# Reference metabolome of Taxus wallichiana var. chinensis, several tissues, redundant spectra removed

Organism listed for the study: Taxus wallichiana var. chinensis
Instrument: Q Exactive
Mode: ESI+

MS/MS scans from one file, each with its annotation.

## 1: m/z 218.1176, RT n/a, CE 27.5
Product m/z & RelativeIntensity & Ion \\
55.0552 & 33 & C4H7+ \\
83.0498 & 100 & C5H7O+ \\
118.0654 & 8 & C8H8N+ \\
218.1193 & 6 & precursor \\
Annotation: Composition C13H16NO2+; not identified further.

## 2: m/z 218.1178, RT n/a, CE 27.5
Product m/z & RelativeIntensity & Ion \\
132.0806 & 2 &  \\
189.0789 & 5 &  \\
190.0863 & 50 & C11H12NO2+ loss of C2H4 \\
218.1177 & 100 & precursor \\
Annotation: C13H16NO2+; most likely C13H15NO2 as [M+H]+. No structure assigned.

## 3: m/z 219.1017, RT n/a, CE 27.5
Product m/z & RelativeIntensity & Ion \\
119.0855 & 5 & C9H11+ \\
129.0700 & 26 & C10H9+ loss of C3H6O3 \\
131.0857 & 33 & C10H11+ loss of C3H4O3 \\
141.0697 & 21 & C11H9+ loss of C2H6O3 \\
157.0649 & 18 & C11H9O+ loss of C2H6O2 \\
158.0728 & 11 & C11H10O+• \\
159.0805 & 25 & C11H11O+ loss of C2H4O2 \\
159.1167 & 5 &  \\
160.0516 & 5 &  \\
161.0960 & 7 & C11H13O+ loss of C2H2O2 \\
169.0648 & 12 & C12H9O+ loss of CH6O2 \\
170.0726 & 7 &  \\
174.0676 & 62 & C11H10O2+• \\
175.0754 & 35 & C11H11O2+ loss of C2H4O \\
186.0675 & 15 & C12H10O2+• \\
189.0910 & 100 & C12H13O2+ loss of CH2O \\
191.1063 & 6 & C12H15O2+ loss of CO \\
201.0910 & 44 & C13H13O2+ loss of H2O \\
201.1641 & 5 &  \\
219.1015 & 99 & precursor \\
Annotation: Composition C13H15O3+; not identified further.

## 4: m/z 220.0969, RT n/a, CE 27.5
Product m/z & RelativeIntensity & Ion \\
56.0504 & 28 & C3H6N+ \\
74.0607 & 11 & C3H8NO+ \\
91.0546 & 5 & C7H7+ \\
117.0573 & 5 &  \\
119.0489 & 6 & C8H7O+ \\
132.0808 & 80 & C9H10N+ loss of C3H4O3 \\
134.0965 & 12 & C9H12N+ loss of C3H2O3 \\
150.0915 & 15 & C9H12NO+ loss of C3H2O2 \\
178.0862 & 33 & C10H12NO2+ loss of C2H2O \\
192.1021 & 10 & C11H14NO2+ loss of CO \\
202.0860 & 4 & C12H12NO2+ loss of H2O \\
220.0968 & 100 & precursor \\
Annotation: Composition C12H14NO3+; not identified further.

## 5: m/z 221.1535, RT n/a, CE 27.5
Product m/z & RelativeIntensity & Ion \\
69.0343 & 15 & C4H5O+ \\
81.0706 & 18 & C6H9+ \\
83.0497 & 22 & C5H7O+ \\
91.0546 & 12 & C7H7+ \\
105.0704 & 17 & C8H9+ \\
107.0859 & 15 & C8H11+ \\
109.0650 & 13 & C7H9O+ \\
109.1016 & 12 & C8H13+ \\
119.0857 & 54 & C9H11+ \\
121.1013 & 19 & C9H13+ \\
133.1012 & 46 & C10H13+ loss of C4H8O2 \\
137.0958 & 21 & C9H13O+ loss of C5H8O \\
147.0804 & 86 & C10H11O+ loss of C4H10O \\
151.1116 & 34 & C10H15O+ loss of C4H6O \\
161.0963 & 14 & C11H13O+ loss of C3H8O \\
161.1323 & 43 & C12H17+ loss of C2H4O2 \\
165.0910 & 35 & C10H13O2+ loss of C4H8 \\
175.1484 & 13 & C13H19+ loss of CH2O2 \\
177.0909 & 82 & C11H13O2+ loss of C3H8 \\
191.1432 & 19 & C13H19O+ loss of CH2O \\
203.1433 & 15 & C14H19O+ loss of H2O \\
221.1533 & 100 & precursor \\
Annotation: C14H21O2+; most likely C14H20O2 as [M+H]+. No structure assigned.

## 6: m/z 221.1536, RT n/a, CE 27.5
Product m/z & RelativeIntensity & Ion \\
69.0706 & 12 & C5H9+ \\
79.0550 & 12 & C6H7+ \\
81.0705 & 16 & C6H9+ \\
91.0547 & 26 & C7H7+ \\
93.0706 & 19 & C7H9+ \\
95.0860 & 16 & C7H11+ \\
105.0704 & 50 & C8H9+ \\
107.0858 & 15 & C8H11+ \\
119.0859 & 54 & C9H11+ \\
123.0804 & 9 & C8H11O+ loss of C6H10O \\
133.1015 & 28 & C10H13+ loss of C4H8O2 \\
147.0801 & 12 & C10H11O+ loss of C4H10O \\
159.1170 & 16 & C12H15+ loss of C2H6O2 \\
161.0961 & 11 & C11H13O+ loss of C3H8O \\
161.1325 & 100 & C12H17+ loss of C2H4O2 \\
165.0910 & 13 & C10H13O2+ loss of C4H8 \\
175.1480 & 22 & C13H19+ loss of CH2O2 \\
185.1323 & 15 & C14H17+ loss of 2 H2O \\
193.1589 & 22 & C13H21O+ loss of CO \\
203.1429 & 27 & C14H19O+ loss of H2O \\
206.1089 & 18 &  \\
221.1538 & 58 & precursor \\
Annotation: Composition C14H21O2+; not identified further.

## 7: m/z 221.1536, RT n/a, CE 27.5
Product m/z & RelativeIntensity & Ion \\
69.0340 & 11 & C4H5O+ \\
69.0703 & 10 & C5H9+ \\
81.0703 & 12 & C6H9+ \\
83.0498 & 18 & C5H7O+ \\
105.0705 & 16 & C8H9+ \\
107.0855 & 12 & C8H11+ \\
109.0649 & 12 & C7H9O+ \\
119.0857 & 51 & C9H11+ \\
121.1013 & 21 & C9H13+ \\
133.1012 & 63 & C10H13+ loss of C4H8O2 \\
137.0960 & 18 & C9H13O+ loss of C5H8O \\
147.0802 & 18 & C10H11O+ loss of C4H10O \\
151.1117 & 41 & C10H15O+ loss of C4H6O \\
161.0958 & 16 & C11H13O+ loss of C3H8O \\
161.1322 & 42 & C12H17+ loss of C2H4O2 \\
165.0910 & 55 & C10H13O2+ loss of C4H8 \\
175.1477 & 15 & C13H19+ loss of CH2O2 \\
177.0902 & 15 & C11H13O2+ loss of C3H8 \\
191.1435 & 16 & C13H19O+ loss of CH2O \\
203.1429 & 10 & C14H19O+ loss of H2O \\
206.1082 & 12 &  \\
221.1529 & 100 & precursor \\
Annotation: Composition C14H21O2+; not identified further.

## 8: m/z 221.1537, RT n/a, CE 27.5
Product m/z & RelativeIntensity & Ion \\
69.0342 & 14 & C4H5O+ \\
81.0708 & 17 & C6H9+ \\
83.0498 & 17 & C5H7O+ \\
93.0702 & 15 & C7H9+ \\
105.0703 & 32 & C8H9+ \\
107.0862 & 17 & C8H11+ \\
109.1016 & 14 & C8H13+ \\
119.0858 & 54 & C9H11+ \\
121.1015 & 24 & C9H13+ \\
133.1012 & 58 & C10H13+ loss of C4H8O2 \\
137.0962 & 15 & C9H13O+ loss of C5H8O \\
147.0806 & 15 & C10H11O+ loss of C4H10O \\
147.1169 & 13 & C11H15+ loss of C3H6O2 \\
151.1115 & 33 & C10H15O+ loss of C4H6O \\
161.0960 & 17 & C11H13O+ loss of C3H8O \\
161.1323 & 53 & C12H17+ loss of C2H4O2 \\
165.0911 & 55 & C10H13O2+ loss of C4H8 \\
175.1482 & 15 & C13H19+ loss of CH2O2 \\
191.1428 & 14 & C13H19O+ loss of CH2O \\
203.1432 & 22 & C14H19O+ loss of H2O \\
206.1083 & 22 &  \\
221.1537 & 100 & precursor \\
Annotation: Composition C14H21O2+; not identified further.

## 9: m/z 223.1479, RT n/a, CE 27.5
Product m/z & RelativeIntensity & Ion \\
93.0702 & 2 & C7H9+ \\
98.9760 & 11 &  \\
99.9791 & 3 &  \\
116.9859 & 6 &  \\
129.0700 & 2 & C10H9+ loss of C7H10 \\
131.0855 & 5 & C10H11+ loss of C7H8 \\
143.0856 & 6 & C11H11+ loss of C6H8 \\
153.0698 & 5 & C12H9+ loss of C5H10 \\
155.0852 & 2 & C12H11+ loss of C5H8 \\
165.0703 & 11 & C13H9+ loss of C4H10 \\
166.0775 & 6 & C13H10+• \\
167.0851 & 10 & C13H11+ loss of C4H8 \\
169.1009 & 2 & C13H13+ loss of C4H6 \\
179.0857 & 11 & C14H11+ loss of C3H8 \\
180.0928 & 9 & C14H12+• \\
181.1011 & 38 & C14H13+ loss of C3H6 \\
193.1012 & 15 & C15H13+ loss of C2H6 \\
194.1090 & 13 & C15H14+• \\
195.1169 & 29 & C15H15+ loss of C2H4 \\
208.0883 & 7 &  \\
208.1247 & 22 & C16H16+• \\
223.1479 & 100 & precursor \\
Annotation: Composition C17H19+; not identified further.

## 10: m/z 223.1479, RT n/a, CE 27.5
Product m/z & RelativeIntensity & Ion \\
91.0546 & 8 & C7H7+ \\
93.0704 & 2 & C7H9+ \\
98.9755 & 6 &  \\
105.0701 & 8 & C8H9+ \\
117.0699 & 3 & C9H9+ \\
131.0850 & 7 & C10H11+ loss of C7H8 \\
143.0854 & 2 & C11H11+ loss of C6H8 \\
153.0694 & 5 & C12H9+ loss of C5H10 \\
155.0859 & 2 & C12H11+ loss of C5H8 \\
165.0697 & 13 & C13H9+ loss of C4H10 \\
166.0774 & 7 & C13H10+• \\
167.0854 & 16 & C13H11+ loss of C4H8 \\
179.0851 & 10 & C14H11+ loss of C3H8 \\
180.0932 & 15 & C14H12+• \\
181.1010 & 37 & C14H13+ loss of C3H6 \\
193.1013 & 17 & C15H13+ loss of C2H6 \\
194.1089 & 12 & C15H14+• \\
195.1168 & 31 & C15H15+ loss of C2H4 \\
205.1011 & 6 &  \\
208.0885 & 19 &  \\
208.1245 & 18 & C16H16+• \\
223.1478 & 100 & precursor \\
Annotation: Composition C17H19+; not identified further.

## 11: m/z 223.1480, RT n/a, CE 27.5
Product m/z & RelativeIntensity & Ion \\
81.0705 & 1 &  \\
98.9757 & 4 &  \\
131.0857 & 4 & C10H11+ loss of C7H8 \\
143.0859 & 2 & C11H11+ loss of C6H8 \\
155.0857 & 3 & C12H11+ loss of C5H8 \\
165.0700 & 3 & C13H9+ loss of C4H10 \\
166.0780 & 4 &  \\
167.0855 & 6 & C13H11+ loss of C4H8 \\
179.0854 & 10 & C14H11+ loss of C3H8 \\
180.0930 & 3 &  \\
181.1011 & 30 & C14H13+ loss of C3H6 \\
193.1015 & 20 & C15H13+ loss of C2H6 \\
194.1092 & 12 & C15H14+• \\
195.1169 & 17 & C15H15+ loss of C2H4 \\
208.1246 & 46 & C16H16+• \\
223.1481 & 100 & precursor \\
Annotation: Composition C17H19+; not identified further.

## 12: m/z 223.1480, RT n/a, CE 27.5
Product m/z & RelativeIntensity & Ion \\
81.0703 & 2 & C6H9+ \\
98.9757 & 8 &  \\
99.9791 & 2 &  \\
116.9863 & 3 &  \\
117.0699 & 2 & C9H9+ \\
117.9892 & 1 &  \\
131.0856 & 3 & C10H11+ loss of C7H8 \\
143.0852 & 1 & C11H11+ loss of C6H8 \\
155.0856 & 2 & C12H11+ loss of C5H8 \\
165.0699 & 2 & C13H9+ loss of C4H10 \\
166.0778 & 3 &  \\
167.0854 & 5 & C13H11+ loss of C4H8 \\
169.1009 & 2 & C13H13+ loss of C4H6 \\
179.0854 & 7 & C14H11+ loss of C3H8 \\
180.0934 & 3 &  \\
181.1011 & 29 & C14H13+ loss of C3H6 \\
182.1089 & 2 &  \\
193.1010 & 20 & C15H13+ loss of C2H6 \\
194.1090 & 10 & C15H14+• \\
195.1167 & 12 & C15H15+ loss of C2H4 \\
208.1246 & 32 & C16H16+• \\
223.1481 & 100 & precursor \\
Annotation: Composition C17H19+; not identified further.
